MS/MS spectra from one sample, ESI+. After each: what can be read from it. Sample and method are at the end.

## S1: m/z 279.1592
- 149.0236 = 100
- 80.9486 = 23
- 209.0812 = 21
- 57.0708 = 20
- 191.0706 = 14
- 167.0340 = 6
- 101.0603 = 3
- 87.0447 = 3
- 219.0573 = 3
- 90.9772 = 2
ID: Likely formula C16H22O4 ([M+H]+, ion C16H23O4+). Class: Benzene and substituted derivatives. Observed at 131 s. Collision energy 27.5.
Structure candidates for C16H22O4 [M+H]+, most likely first: 2-O-pentan-2-yl 1-O-propyl benzene-1,2-dicarboxylate, CCCOC(=O)c1ccccc1C(=O)OC(C)CCC 0.06; Dibutyl phthalate, CCCCOC(=O)c1ccccc1C(=O)OCCCC 0.04; Diisobutyl phthalate, CC(C)COC(=O)c1ccccc1C(=O)OCC(C)C 0.03; none of these 0.87
Peak assignments: 57.0708 C4H9+; 149.0236 C8H5O3+ (loss of C8H18O); 167.0340 C8H7O4+ (loss of C8H16); 191.0706 C11H11O3+ (loss of C5H12O); 209.0812 C11H13O4+ (loss of C5H10)

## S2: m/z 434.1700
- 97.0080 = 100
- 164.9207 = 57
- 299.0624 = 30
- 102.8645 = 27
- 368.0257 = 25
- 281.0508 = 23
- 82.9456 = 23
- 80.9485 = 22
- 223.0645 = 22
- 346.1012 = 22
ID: Unassigned. Observed at 131 s. Collision energy 27.5.

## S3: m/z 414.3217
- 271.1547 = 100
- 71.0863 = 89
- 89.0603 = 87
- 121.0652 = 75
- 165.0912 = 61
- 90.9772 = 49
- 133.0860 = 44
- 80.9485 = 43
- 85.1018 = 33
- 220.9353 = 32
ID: Likely formula C23H40O5 ([M+NH4]+, ion C23H44NO5+). Observed at 137 s. Collision energy 27.5.
Structure candidates for C23H40O5 [M+NH4]+, most likely first: CCCCCCC(C)(C)c1ccc(OCCOCCOCCOCCO)cc1 0.30; nonoxynol 4, CCCCCCCCCc1ccc(OCCOCCOCCOCCO)cc1 0.19; none of these 0.51
Peak assignments: 71.0863 C5H11+; 85.1018 C6H13+; 121.0652 C8H9O+; 165.0912 C10H13O2+; 271.1547 C14H23O5+ (loss of C9H21N)

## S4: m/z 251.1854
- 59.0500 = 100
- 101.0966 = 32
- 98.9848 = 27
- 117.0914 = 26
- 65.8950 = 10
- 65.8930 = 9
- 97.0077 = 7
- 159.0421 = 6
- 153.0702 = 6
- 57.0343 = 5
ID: Likely formula C12H26O5 ([M+H]+, ion C12H27O5+). Observed at 139 s. Collision energy 27.5.
Structure candidates for C12H26O5 [M+H]+, most likely first: Tetrapropylene glycol, CC(O)COC(C)COC(C)COC(C)CO 0.31; 1-[2-[2-(2-hydroxypropoxy)propoxy]propoxy]propan-2-ol, CC(O)COCC(C)OCC(C)OCC(C)O 0.06; 3-[3-[3-(3-hydroxypropoxy)propoxy]propoxy]propan-1-ol, OCCCOCCCOCCCOCCCO 0.05; CC(O)COC(C)COCC(C)OCC(C)O 0.03; none of these 0.55
Peak assignments: 57.0343 C3H5O+ (loss of C9H22O4); 59.0500 C3H7O+ (loss of C9H20O4); 101.0966 C6H13O+ (loss of C6H14O4); 117.0914 C6H13O2+ (loss of C6H14O3)

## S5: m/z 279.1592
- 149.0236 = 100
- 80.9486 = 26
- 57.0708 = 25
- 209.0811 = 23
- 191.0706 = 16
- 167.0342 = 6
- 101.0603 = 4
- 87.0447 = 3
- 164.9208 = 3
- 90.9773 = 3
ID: Likely formula C16H22O4 ([M+H]+, ion C16H23O4+). Class: Benzene and substituted derivatives. Observed at 141 s. Collision energy 27.5.
Structure candidates for C16H22O4 [M+H]+, most likely first: 2-O-pentan-2-yl 1-O-propyl benzene-1,2-dicarboxylate, CCCOC(=O)c1ccccc1C(=O)OC(C)CCC 0.06; Dibutyl phthalate, CCCCOC(=O)c1ccccc1C(=O)OCCCC 0.04; Diisobutyl phthalate, CC(C)COC(=O)c1ccccc1C(=O)OCC(C)C 0.03; none of these 0.87
Peak assignments: 57.0708 C4H9+; 101.0603 C5H9O2+ (loss of C11H14O2); 149.0236 C8H5O3+ (loss of C8H18O); 167.0342 C8H7O4+ (loss of C8H16); 191.0706 C11H11O3+ (loss of C5H12O); 209.0811 C11H13O4+ (loss of C5H10)

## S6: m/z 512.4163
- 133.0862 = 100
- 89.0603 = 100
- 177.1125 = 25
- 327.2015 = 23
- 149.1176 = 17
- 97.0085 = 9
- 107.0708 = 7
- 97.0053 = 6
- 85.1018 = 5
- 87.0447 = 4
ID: Likely formula C26H54O8 ([M+NH4]+, ion C26H58NO8+). Class: Organooxygen compounds. Observed at 144 s. Collision energy 27.5.
Structure candidates for C26H54O8 [M+NH4]+, most likely first: Dodecylheptaglycol, CCCCCCCCCCCCOCCOCCOCCOCCOCCOCCOCCO 0.32; CCCCCCCCCCC(C)OCCOCCOCCOCCOCCOCCOCCO (in silico) 0.04; none of these 0.64
Peak assignments: 85.1018 C6H13+; 87.0447 C4H7O2+; 89.0603 C4H9O2+; 107.0708 C4H11O3+; 133.0862 C6H13O3+; 149.1176 C7H17O3+; 177.1125 C8H17O4+

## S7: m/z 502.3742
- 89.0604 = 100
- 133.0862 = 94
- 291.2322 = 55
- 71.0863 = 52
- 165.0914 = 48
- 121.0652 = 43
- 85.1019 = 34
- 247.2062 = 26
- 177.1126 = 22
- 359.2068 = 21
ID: Composition C27H52NO7+; not identified further. Observed at 150 s. Collision energy 27.5.
Peak assignments: 71.0863 C5H11+; 85.1019 C6H13+; 121.0652 C8H9O+; 165.0914 C10H13O2+; 247.2062 C17H27O+; 359.2068 C18H31O7+ (loss of C9H21N)

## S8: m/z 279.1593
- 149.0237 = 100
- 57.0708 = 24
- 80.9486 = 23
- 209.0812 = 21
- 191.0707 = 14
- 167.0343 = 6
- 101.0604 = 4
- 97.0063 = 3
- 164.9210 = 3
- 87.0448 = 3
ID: Likely formula C16H22O4 ([M+H]+, ion C16H23O4+). Class: Benzene and substituted derivatives. Observed at 150 s. Collision energy 27.5.
Structure candidates for C16H22O4 [M+H]+, most likely first: 2-O-pentan-2-yl 1-O-propyl benzene-1,2-dicarboxylate, CCCOC(=O)c1ccccc1C(=O)OC(C)CCC 0.06; Dibutyl phthalate, CCCCOC(=O)c1ccccc1C(=O)OCCCC 0.04; Diisobutyl phthalate, CC(C)COC(=O)c1ccccc1C(=O)OCC(C)C 0.03; none of these 0.87
Peak assignments: 57.0708 C4H9+; 101.0604 C5H9O2+ (loss of C11H14O2); 149.0237 C8H5O3+ (loss of C8H18O); 167.0343 C8H7O4+ (loss of C8H16); 191.0707 C11H11O3+ (loss of C5H12O); 209.0812 C11H13O4+ (loss of C5H10)

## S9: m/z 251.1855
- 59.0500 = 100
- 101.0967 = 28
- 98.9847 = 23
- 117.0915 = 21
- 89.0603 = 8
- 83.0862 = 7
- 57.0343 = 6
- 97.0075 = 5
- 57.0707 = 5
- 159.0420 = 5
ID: Likely formula C12H26O5 ([M+H]+, ion C12H27O5+). Class: Organooxygen compounds. Observed at 150 s. Collision energy 27.5.
Structure candidates for C12H26O5 [M+H]+, most likely first: Tetrapropylene glycol, CC(O)COC(C)COC(C)COC(C)CO 0.31; 1-[2-[2-(2-hydroxypropoxy)propoxy]propoxy]propan-2-ol, CC(O)COCC(C)OCC(C)OCC(C)O 0.06; 3-[3-[3-(3-hydroxypropoxy)propoxy]propoxy]propan-1-ol, OCCCOCCCOCCCOCCCO 0.05; CC(O)COC(C)COCC(C)OCC(C)O 0.03; none of these 0.55
Peak assignments: 57.0343 C3H5O+ (loss of C9H22O4); 57.0707 C4H9+ (loss of C8H18O5); 59.0500 C3H7O+ (loss of C9H20O4); 83.0862 C6H11+ (loss of C6H16O5); 89.0603 C4H9O2+ (loss of C8H18O3); 101.0967 C6H13O+ (loss of C6H14O4); 117.0915 C6H13O2+ (loss of C6H14O3)

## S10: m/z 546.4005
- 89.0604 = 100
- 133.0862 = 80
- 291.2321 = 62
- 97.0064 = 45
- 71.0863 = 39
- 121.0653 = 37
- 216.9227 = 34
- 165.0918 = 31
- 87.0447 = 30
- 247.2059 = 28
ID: Likely formula C29H52O8 ([M+NH4]+, ion C29H56NO8+). Class: Phenol ethers. Observed at 151 s. Collision energy 27.5.
Structure candidates for C29H52O8 [M+NH4]+, most likely first: CCCCCCCCCc1ccc(OCCOCCOCCOCCOCCOCCOCCO)cc1 0.49; CCCCCCC(C)(C)c1ccc(OCCOCCOCCOCCOCCOCCOCCO)cc1 0.06; CCC(C)CCC(CC)c1ccc(OCCOCCOCCOCCOCCOCCOCCO)cc1 0.05; CC(C)CCCCCCc1ccc(OCCOCCOCCOCCOCCOCCOCCO)cc1 0.03; none of these 0.37
Peak assignments: 71.0863 C5H11+; 87.0447 C4H7O2+; 121.0653 C8H9O+; 165.0918 C10H13O2+; 247.2059 C17H27O+; 291.2321 C19H31O2+

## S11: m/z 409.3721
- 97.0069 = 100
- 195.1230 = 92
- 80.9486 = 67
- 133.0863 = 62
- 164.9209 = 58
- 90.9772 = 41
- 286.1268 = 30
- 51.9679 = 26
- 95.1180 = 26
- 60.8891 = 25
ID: No confident match or formula. Observed at 152 s. Collision energy 27.5.

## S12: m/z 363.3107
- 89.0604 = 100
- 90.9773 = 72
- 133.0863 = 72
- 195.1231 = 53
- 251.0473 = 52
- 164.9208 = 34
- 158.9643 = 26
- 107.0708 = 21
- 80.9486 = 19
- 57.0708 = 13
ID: Likely formula C20H42O5 ([M+H]+, ion C20H43O5+). Class: Organooxygen compounds. Observed at 153 s. Collision energy 27.5.
Structure candidates for C20H42O5 [M+H]+, most likely first: 3,6,9,12-Tetraoxatetracosan-1-ol, CCCCCCCCCCCCOCCOCCOCCOCCO 0.30; 2-[2-[2-[2-(3-methylundecoxy)ethoxy]ethoxy]ethoxy]ethanol, CCCCCCCCC(C)CCOCCOCCOCCOCCO 0.03; 2-[2-[2-(2-dodecan-2-yloxyethoxy)ethoxy]ethoxy]ethanol, CCCCCCCCCCC(C)OCCOCCOCCOCCO 0.03; none of these 0.64
Peak assignments: 57.0708 C4H9+; 107.0708 C4H11O3+; 195.1231 C8H19O5+ (loss of C12H24)

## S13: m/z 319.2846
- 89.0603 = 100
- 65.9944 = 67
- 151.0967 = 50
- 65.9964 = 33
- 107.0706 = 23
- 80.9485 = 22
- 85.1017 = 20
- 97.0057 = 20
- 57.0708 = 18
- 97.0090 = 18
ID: Composition C18H39O4+; not identified further. Class: Organooxygen compounds. Observed at 159 s. Collision energy 27.5.
Structure candidates for C18H38O4 [M+H]+, most likely first: Triethylene Glycol Monododecyl Ether, CCCCCCCCCCCCOCCOCCOCCO 0.29; 2-[2-[2-(4-methylundecoxy)ethoxy]ethoxy]ethanol, CCCCCCCC(C)CCCOCCOCCOCCO 0.07; 2-[2-[2-(2-methylundecoxy)ethoxy]ethoxy]ethanol, CCCCCCCCCC(C)COCCOCCOCCO 0.03; none of these 0.61
Peak assignments: 57.0708 C4H9+; 85.1017 C6H13+; 107.0706 C4H11O3+; 151.0967 C6H15O4+ (loss of C12H24)

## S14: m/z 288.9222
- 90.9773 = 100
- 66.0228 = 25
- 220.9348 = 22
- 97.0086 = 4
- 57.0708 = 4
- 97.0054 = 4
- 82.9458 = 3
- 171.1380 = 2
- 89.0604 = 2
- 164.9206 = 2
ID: No confident match or formula. Observed at 160 s. Collision energy 27.5.

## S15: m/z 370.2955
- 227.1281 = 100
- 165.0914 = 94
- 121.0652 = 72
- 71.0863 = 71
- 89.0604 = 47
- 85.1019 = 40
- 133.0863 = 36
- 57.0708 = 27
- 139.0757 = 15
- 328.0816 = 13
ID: Likely formula C21H36O4 ([M+NH4]+, ion C21H40NO4+). Observed at 160 s. Collision energy 27.5.
Structure candidates for C21H36O4 [M+NH4]+, most likely first: CCCCCCC(C)(C)c1ccc(OCCOCCOCCO)cc1 0.30; none of these 0.70
Peak assignments: 57.0708 C4H9+; 71.0863 C5H11+; 85.1019 C6H13+; 121.0652 C8H9O+; 139.0757 C8H11O2+; 165.0914 C10H13O2+; 227.1281 C12H19O4+ (loss of C9H21N)

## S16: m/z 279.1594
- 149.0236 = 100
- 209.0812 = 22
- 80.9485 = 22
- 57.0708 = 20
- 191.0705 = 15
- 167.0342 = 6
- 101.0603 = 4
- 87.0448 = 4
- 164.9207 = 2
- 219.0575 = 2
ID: Likely formula C16H22O4 ([M+H]+, ion C16H23O4+). Class: Benzene and substituted derivatives. Observed at 161 s. Collision energy 27.5.
Structure candidates for C16H22O4 [M+H]+, most likely first: 2-O-pentan-2-yl 1-O-propyl benzene-1,2-dicarboxylate, CCCOC(=O)c1ccccc1C(=O)OC(C)CCC 0.06; Dibutyl phthalate, CCCCOC(=O)c1ccccc1C(=O)OCCCC 0.04; Diisobutyl phthalate, CC(C)COC(=O)c1ccccc1C(=O)OCC(C)C 0.03; none of these 0.87
Peak assignments: 57.0708 C4H9+; 101.0603 C5H9O2+ (loss of C11H14O2); 149.0236 C8H5O3+ (loss of C8H18O); 167.0342 C8H7O4+ (loss of C8H16); 191.0705 C11H11O3+ (loss of C5H12O); 209.0812 C11H13O4+ (loss of C5H10)

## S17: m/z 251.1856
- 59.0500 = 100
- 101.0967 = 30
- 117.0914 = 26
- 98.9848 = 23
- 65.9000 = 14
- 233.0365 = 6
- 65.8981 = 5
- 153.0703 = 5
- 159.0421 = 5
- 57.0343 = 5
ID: Likely formula C12H26O5 ([M+H]+, ion C12H27O5+). Class: Organooxygen compounds. Observed at 161 s. Collision energy 27.5.
Structure candidates for C12H26O5 [M+H]+, most likely first: Tetrapropylene glycol, CC(O)COC(C)COC(C)COC(C)CO 0.31; 1-[2-[2-(2-hydroxypropoxy)propoxy]propoxy]propan-2-ol, CC(O)COCC(C)OCC(C)OCC(C)O 0.06; 3-[3-[3-(3-hydroxypropoxy)propoxy]propoxy]propan-1-ol, OCCCOCCCOCCCOCCCO 0.05; CC(O)COC(C)COCC(C)OCC(C)O 0.03; none of these 0.55
Peak assignments: 57.0343 C3H5O+ (loss of C9H22O4); 59.0500 C3H7O+ (loss of C9H20O4); 101.0967 C6H13O+ (loss of C6H14O4); 117.0914 C6H13O2+ (loss of C6H14O3)

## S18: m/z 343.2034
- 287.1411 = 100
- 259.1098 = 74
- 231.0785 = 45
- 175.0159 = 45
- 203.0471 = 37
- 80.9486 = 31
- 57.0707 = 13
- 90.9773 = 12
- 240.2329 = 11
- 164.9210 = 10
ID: Likely formula C18H31O4P ([M+H]+, ion C18H32O4P+). Observed at 166 s. Collision energy 27.5.
Structure candidates for C18H31O4P [M+H]+, most likely first: (2,4-ditert-butylphenyl) diethyl phosphate, CCOP(=O)(OCC)Oc1ccc(C(C)(C)C)cc1C(C)(C)C 0.33; 2,6-ditert-butyl-4-diethoxyphosphorylphenol, CCOP(=O)(OCC)c1cc(C(C)(C)C)c(O)c(C(C)(C)C)c1 0.13; none of these 0.54
Peak assignments: 57.0707 C4H9+; 175.0159 C6H8O4P+ (loss of C12H24); 203.0471 C8H12O4P+ (loss of C10H20); 231.0785 C10H16O4P+ (loss of C8H16); 259.1098 C12H20O4P+ (loss of C6H12); 287.1411 C14H24O4P+ (loss of C4H8)

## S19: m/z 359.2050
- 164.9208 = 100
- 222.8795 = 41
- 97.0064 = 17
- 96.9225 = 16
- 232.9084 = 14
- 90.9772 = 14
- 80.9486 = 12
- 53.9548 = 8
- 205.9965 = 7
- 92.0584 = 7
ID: Not annotated. Observed at 170 s. Collision energy 27.5.

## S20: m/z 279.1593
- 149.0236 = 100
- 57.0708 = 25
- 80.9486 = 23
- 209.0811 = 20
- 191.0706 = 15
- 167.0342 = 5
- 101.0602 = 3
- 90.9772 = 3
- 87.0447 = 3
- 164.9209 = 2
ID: Likely formula C16H22O4 ([M+H]+, ion C16H23O4+). Class: Benzene and substituted derivatives. Observed at 171 s. Collision energy 27.5.
Structure candidates for C16H22O4 [M+H]+, most likely first: 2-O-pentan-2-yl 1-O-propyl benzene-1,2-dicarboxylate, CCCOC(=O)c1ccccc1C(=O)OC(C)CCC 0.06; Dibutyl phthalate, CCCCOC(=O)c1ccccc1C(=O)OCCCC 0.04; Diisobutyl phthalate, CC(C)COC(=O)c1ccccc1C(=O)OCC(C)C 0.03; none of these 0.87
Peak assignments: 57.0708 C4H9+; 149.0236 C8H5O3+ (loss of C8H18O); 167.0342 C8H7O4+ (loss of C8H16); 191.0706 C11H11O3+ (loss of C5H12O); 209.0811 C11H13O4+ (loss of C5H10)

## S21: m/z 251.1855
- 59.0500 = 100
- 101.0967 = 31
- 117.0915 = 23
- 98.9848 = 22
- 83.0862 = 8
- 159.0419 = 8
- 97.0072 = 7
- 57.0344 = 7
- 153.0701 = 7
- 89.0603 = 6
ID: Likely formula C12H26O5 ([M+H]+, ion C12H27O5+). Class: Organooxygen compounds. Observed at 171 s. Collision energy 27.5.
Structure candidates for C12H26O5 [M+H]+, most likely first: Tetrapropylene glycol, CC(O)COC(C)COC(C)COC(C)CO 0.31; 1-[2-[2-(2-hydroxypropoxy)propoxy]propoxy]propan-2-ol, CC(O)COCC(C)OCC(C)OCC(C)O 0.06; 3-[3-[3-(3-hydroxypropoxy)propoxy]propoxy]propan-1-ol, OCCCOCCCOCCCOCCCO 0.05; CC(O)COC(C)COCC(C)OCC(C)O 0.03; none of these 0.55
Peak assignments: 57.0344 C3H5O+ (loss of C9H22O4); 59.0500 C3H7O+ (loss of C9H20O4); 83.0862 C6H11+ (loss of C6H16O5); 89.0603 C4H9O2+ (loss of C8H18O3); 101.0967 C6H13O+ (loss of C6H14O4); 117.0915 C6H13O2+ (loss of C6H14O3)

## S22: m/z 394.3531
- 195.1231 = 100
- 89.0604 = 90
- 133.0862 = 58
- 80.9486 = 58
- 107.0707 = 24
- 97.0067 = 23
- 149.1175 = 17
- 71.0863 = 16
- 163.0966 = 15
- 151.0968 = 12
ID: Likely formula C21H44O5 ([M+NH4]+, ion C21H48NO5+). Class: Organooxygen compounds. Observed at 172 s. Collision energy 27.5.
Structure candidates for C21H44O5 [M+NH4]+, most likely first: 2-[2-[2-(2-tridecoxyethoxy)ethoxy]ethoxy]ethanol, CCCCCCCCCCCCCOCCOCCOCCOCCO 0.23; CCCCCCCCCCCC(C)OCCOCCOCCOCCO (in silico) 0.04; none of these 0.73
Peak assignments: 71.0863 C5H11+; 107.0707 C4H11O3+; 149.1175 C7H17O3+; 151.0968 C6H15O4+; 163.0966 C7H15O4+; 195.1231 C8H19O5+ (loss of C13H29N)

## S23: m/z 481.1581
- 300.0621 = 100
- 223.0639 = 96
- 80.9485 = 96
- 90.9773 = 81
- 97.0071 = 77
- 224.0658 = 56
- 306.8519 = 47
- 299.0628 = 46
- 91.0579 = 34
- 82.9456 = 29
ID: No confident match or formula. Observed at 181 s. Collision energy 27.5.

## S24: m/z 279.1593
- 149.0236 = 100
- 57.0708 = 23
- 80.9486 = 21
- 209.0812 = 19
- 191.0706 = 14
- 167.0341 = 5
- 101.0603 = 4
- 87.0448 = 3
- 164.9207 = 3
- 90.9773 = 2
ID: Likely formula C16H22O4 ([M+H]+, ion C16H23O4+). Class: Benzene and substituted derivatives. Observed at 182 s. Collision energy 27.5.
Structure candidates for C16H22O4 [M+H]+, most likely first: 2-O-pentan-2-yl 1-O-propyl benzene-1,2-dicarboxylate, CCCOC(=O)c1ccccc1C(=O)OC(C)CCC 0.06; Dibutyl phthalate, CCCCOC(=O)c1ccccc1C(=O)OCCCC 0.04; Diisobutyl phthalate, CC(C)COC(=O)c1ccccc1C(=O)OCC(C)C 0.03; none of these 0.87
Peak assignments: 57.0708 C4H9+; 149.0236 C8H5O3+ (loss of C8H18O); 167.0341 C8H7O4+ (loss of C8H16); 191.0706 C11H11O3+ (loss of C5H12O); 209.0812 C11H13O4+ (loss of C5H10)

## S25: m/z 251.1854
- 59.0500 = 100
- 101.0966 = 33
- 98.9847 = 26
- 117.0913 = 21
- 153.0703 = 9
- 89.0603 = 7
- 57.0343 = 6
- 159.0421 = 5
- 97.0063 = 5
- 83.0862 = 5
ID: Likely formula C12H26O5 ([M+H]+, ion C12H27O5+). Class: Organooxygen compounds. Observed at 182 s. Collision energy 27.5.
Structure candidates for C12H26O5 [M+H]+, most likely first: Tetrapropylene glycol, CC(O)COC(C)COC(C)COC(C)CO 0.31; 1-[2-[2-(2-hydroxypropoxy)propoxy]propoxy]propan-2-ol, CC(O)COCC(C)OCC(C)OCC(C)O 0.06; 3-[3-[3-(3-hydroxypropoxy)propoxy]propoxy]propan-1-ol, OCCCOCCCOCCCOCCCO 0.05; CC(O)COC(C)COCC(C)OCC(C)O 0.03; none of these 0.55
Peak assignments: 57.0343 C3H5O+ (loss of C9H22O4); 59.0500 C3H7O+ (loss of C9H20O4); 83.0862 C6H11+ (loss of C6H16O5); 89.0603 C4H9O2+ (loss of C8H18O3); 101.0966 C6H13O+ (loss of C6H14O4); 117.0913 C6H13O2+ (loss of C6H14O3)

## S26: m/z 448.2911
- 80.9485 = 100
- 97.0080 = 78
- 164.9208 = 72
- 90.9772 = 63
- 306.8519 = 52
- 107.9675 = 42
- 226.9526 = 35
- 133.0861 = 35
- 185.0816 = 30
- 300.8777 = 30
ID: Not annotated. Observed at 184 s. Collision energy 27.5.

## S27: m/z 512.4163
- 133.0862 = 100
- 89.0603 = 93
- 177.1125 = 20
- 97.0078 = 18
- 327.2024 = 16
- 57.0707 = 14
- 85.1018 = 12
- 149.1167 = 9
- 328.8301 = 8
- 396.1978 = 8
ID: Likely formula C26H54O8 ([M+NH4]+, ion C26H58NO8+). Class: Organooxygen compounds. Observed at 186 s. Collision energy 27.5.
Structure candidates for C26H54O8 [M+NH4]+, most likely first: Dodecylheptaglycol, CCCCCCCCCCCCOCCOCCOCCOCCOCCOCCOCCO 0.32; CCCCCCCCCCC(C)OCCOCCOCCOCCOCCOCCOCCO (in silico) 0.04; none of these 0.64
Peak assignments: 57.0707 C4H9+; 85.1018 C6H13+; 89.0603 C4H9O2+; 133.0862 C6H13O3+; 177.1125 C8H17O4+; 327.2024 C14H31O8+ (loss of C12H27N)

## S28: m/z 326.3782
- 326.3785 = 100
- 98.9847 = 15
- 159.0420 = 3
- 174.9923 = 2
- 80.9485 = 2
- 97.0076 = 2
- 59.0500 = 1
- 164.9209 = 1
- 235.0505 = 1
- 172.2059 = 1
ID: Not annotated. Observed at 190 s. Collision energy 27.5.

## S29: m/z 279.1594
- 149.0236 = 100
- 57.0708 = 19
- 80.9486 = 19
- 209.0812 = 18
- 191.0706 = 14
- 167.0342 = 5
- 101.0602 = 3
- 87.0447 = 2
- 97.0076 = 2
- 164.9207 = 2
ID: Likely formula C16H22O4 ([M+H]+, ion C16H23O4+). Class: Benzene and substituted derivatives. Observed at 192 s. Collision energy 27.5.
Structure candidates for C16H22O4 [M+H]+, most likely first: 2-O-pentan-2-yl 1-O-propyl benzene-1,2-dicarboxylate, CCCOC(=O)c1ccccc1C(=O)OC(C)CCC 0.06; Dibutyl phthalate, CCCCOC(=O)c1ccccc1C(=O)OCCCC 0.04; Diisobutyl phthalate, CC(C)COC(=O)c1ccccc1C(=O)OCC(C)C 0.03; none of these 0.87
Peak assignments: 57.0708 C4H9+; 149.0236 C8H5O3+ (loss of C8H18O); 167.0342 C8H7O4+ (loss of C8H16); 191.0706 C11H11O3+ (loss of C5H12O); 209.0812 C11H13O4+ (loss of C5H10)

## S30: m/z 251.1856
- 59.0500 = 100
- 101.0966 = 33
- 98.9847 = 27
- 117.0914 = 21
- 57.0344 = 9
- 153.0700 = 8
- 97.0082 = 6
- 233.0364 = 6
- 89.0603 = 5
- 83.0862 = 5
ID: Likely formula C12H26O5 ([M+H]+, ion C12H27O5+). Class: Organooxygen compounds. Observed at 193 s. Collision energy 27.5.
Structure candidates for C12H26O5 [M+H]+, most likely first: Tetrapropylene glycol, CC(O)COC(C)COC(C)COC(C)CO 0.31; 1-[2-[2-(2-hydroxypropoxy)propoxy]propoxy]propan-2-ol, CC(O)COCC(C)OCC(C)OCC(C)O 0.06; 3-[3-[3-(3-hydroxypropoxy)propoxy]propoxy]propan-1-ol, OCCCOCCCOCCCOCCCO 0.05; CC(O)COC(C)COCC(C)OCC(C)O 0.03; none of these 0.55
Peak assignments: 57.0344 C3H5O+ (loss of C9H22O4); 59.0500 C3H7O+ (loss of C9H20O4); 83.0862 C6H11+ (loss of C6H16O5); 89.0603 C4H9O2+ (loss of C8H18O3); 101.0966 C6H13O+ (loss of C6H14O4); 117.0914 C6H13O2+ (loss of C6H14O3)

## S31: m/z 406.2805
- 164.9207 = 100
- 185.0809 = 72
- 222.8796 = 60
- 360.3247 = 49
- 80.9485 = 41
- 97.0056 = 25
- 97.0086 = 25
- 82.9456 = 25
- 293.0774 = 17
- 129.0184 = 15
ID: No annotation. Observed at 193 s. Collision energy 27.5.

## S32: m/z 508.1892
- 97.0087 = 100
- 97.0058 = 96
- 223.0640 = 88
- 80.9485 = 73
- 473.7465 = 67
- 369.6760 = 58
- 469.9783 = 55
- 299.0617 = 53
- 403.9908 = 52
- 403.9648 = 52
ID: Unassigned. Observed at 195 s. Collision energy 27.5.

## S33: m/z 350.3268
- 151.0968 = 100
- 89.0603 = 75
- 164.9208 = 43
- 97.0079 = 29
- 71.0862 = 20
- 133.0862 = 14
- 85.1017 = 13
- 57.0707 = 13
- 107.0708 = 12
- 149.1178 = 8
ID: Likely formula C19H40O4 ([M+NH4]+, ion C19H44NO4+). Class: Organooxygen compounds. Observed at 196 s. Collision energy 27.5.
Structure candidates for C19H40O4 [M+NH4]+, most likely first: 2-[2-(2-tridecoxyethoxy)ethoxy]ethanol, CCCCCCCCCCCCCOCCOCCOCCO 0.49; 2-[2-(2-tridecan-2-yloxyethoxy)ethoxy]ethanol, CCCCCCCCCCCC(C)OCCOCCOCCO 0.05; none of these 0.46
Peak assignments: 57.0707 C4H9+; 71.0862 C5H11+; 85.1017 C6H13+; 107.0708 C4H11O3+; 149.1178 C7H17O3+; 151.0968 C6H15O4+ (loss of C13H29N)

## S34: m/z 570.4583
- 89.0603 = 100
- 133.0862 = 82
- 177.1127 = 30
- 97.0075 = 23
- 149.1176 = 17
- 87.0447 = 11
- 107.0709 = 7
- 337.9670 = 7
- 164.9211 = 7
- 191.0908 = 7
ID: Likely formula C29H60O9 ([M+NH4]+, ion C29H64NO9+). Observed at 199 s. Collision energy 27.5.
Structure candidates for C29H60O9 [M+NH4]+, most likely first: CCCCCCCCCCCCCOCCOCCOCCOCCOCCOCCOCCOCCO 0.18; CCCCCCCCCCCC(C)OCCOCCOCCOCCOCCOCCOCCOCCO 0.10; CCCCCCCCCCOCCOCCOCCOCCOCCOCCOCCOCCOC(C)C 0.05; CC(C)CCCCCCCCCCOCCOCCOCCOCCOCCOCCOCCOCCO 0.03; none of these 0.64
Peak assignments: 87.0447 C4H7O2+; 89.0603 C4H9O2+; 107.0709 C4H11O3+; 133.0862 C6H13O3+; 149.1176 C7H17O3+; 177.1127 C8H17O4+

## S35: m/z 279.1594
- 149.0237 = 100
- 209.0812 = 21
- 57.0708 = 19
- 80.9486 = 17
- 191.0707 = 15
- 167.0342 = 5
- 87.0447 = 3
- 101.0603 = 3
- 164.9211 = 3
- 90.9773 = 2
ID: Likely formula C16H22O4 ([M+H]+, ion C16H23O4+). Observed at 203 s. Collision energy 27.5.
Structure candidates for C16H22O4 [M+H]+, most likely first: 2-O-pentan-2-yl 1-O-propyl benzene-1,2-dicarboxylate, CCCOC(=O)c1ccccc1C(=O)OC(C)CCC 0.06; Dibutyl phthalate, CCCCOC(=O)c1ccccc1C(=O)OCCCC 0.04; Diisobutyl phthalate, CC(C)COC(=O)c1ccccc1C(=O)OCC(C)C 0.03; none of these 0.87
Peak assignments: 57.0708 C4H9+; 149.0237 C8H5O3+ (loss of C8H18O); 167.0342 C8H7O4+ (loss of C8H16); 191.0707 C11H11O3+ (loss of C5H12O); 209.0812 C11H13O4+ (loss of C5H10)

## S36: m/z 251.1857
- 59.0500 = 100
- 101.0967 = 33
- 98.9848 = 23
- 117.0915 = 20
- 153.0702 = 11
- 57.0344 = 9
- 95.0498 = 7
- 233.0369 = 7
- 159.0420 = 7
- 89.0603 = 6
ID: Likely formula C12H26O5 ([M+H]+, ion C12H27O5+). Class: Organooxygen compounds. Observed at 203 s. Collision energy 27.5.
Structure candidates for C12H26O5 [M+H]+, most likely first: Tetrapropylene glycol, CC(O)COC(C)COC(C)COC(C)CO 0.31; 1-[2-[2-(2-hydroxypropoxy)propoxy]propoxy]propan-2-ol, CC(O)COCC(C)OCC(C)OCC(C)O 0.06; 3-[3-[3-(3-hydroxypropoxy)propoxy]propoxy]propan-1-ol, OCCCOCCCOCCCOCCCO 0.05; CC(O)COC(C)COCC(C)OCC(C)O 0.03; none of these 0.55
Peak assignments: 57.0344 C3H5O+ (loss of C9H22O4); 59.0500 C3H7O+ (loss of C9H20O4); 89.0603 C4H9O2+ (loss of C8H18O3); 95.0498 C6H7O+ (loss of C6H20O4); 101.0967 C6H13O+ (loss of C6H14O4); 117.0915 C6H13O2+ (loss of C6H14O3)

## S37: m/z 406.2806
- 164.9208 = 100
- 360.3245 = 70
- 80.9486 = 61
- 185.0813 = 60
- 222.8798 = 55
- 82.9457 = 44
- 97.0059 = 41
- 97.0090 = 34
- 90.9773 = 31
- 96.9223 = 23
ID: Unassigned. Observed at 204 s. Collision energy 27.5.

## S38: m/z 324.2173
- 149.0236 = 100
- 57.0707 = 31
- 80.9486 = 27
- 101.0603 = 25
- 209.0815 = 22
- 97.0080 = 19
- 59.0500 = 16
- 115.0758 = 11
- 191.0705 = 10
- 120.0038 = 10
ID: Composition C18H30NO4+; not identified further. Observed at 206 s. Collision energy 27.5.
Structure candidates for C18H26O4 [M+NH4]+, most likely first: 2-O-heptyl 1-O-propyl benzene-1,2-dicarboxylate, CCCCCCCOC(=O)c1ccccc1C(=O)OCCC 0.11; 4-O-heptyl 1-O-propyl benzene-1,4-dicarboxylate, CCCCCCCOC(=O)c1ccc(C(=O)OCCC)cc1 0.05; CCCOC(=O)c1ccccc1C(=O)OC(C(C)C)C(C)C 0.04; none of these 0.80
Peak assignments: 57.0707 C4H9+; 59.0500 C3H7O+; 101.0603 C5H9O2+; 115.0758 C6H11O2+; 149.0236 C8H5O3+ (loss of C10H25NO); 209.0815 C11H13O4+ (loss of C7H17N)

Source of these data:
Species: Homo sapiens
Mass spectrometer: Thermo Q Exactive Orbitrap
Study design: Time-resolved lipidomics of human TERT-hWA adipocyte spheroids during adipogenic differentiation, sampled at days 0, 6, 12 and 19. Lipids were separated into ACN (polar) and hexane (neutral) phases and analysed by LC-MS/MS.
Treatment: adipogenic differentiation cocktail
Strain: TERT-hWA
Time: day 19
Extract: hexane phase
Material: Adipocyte spheroids
Method: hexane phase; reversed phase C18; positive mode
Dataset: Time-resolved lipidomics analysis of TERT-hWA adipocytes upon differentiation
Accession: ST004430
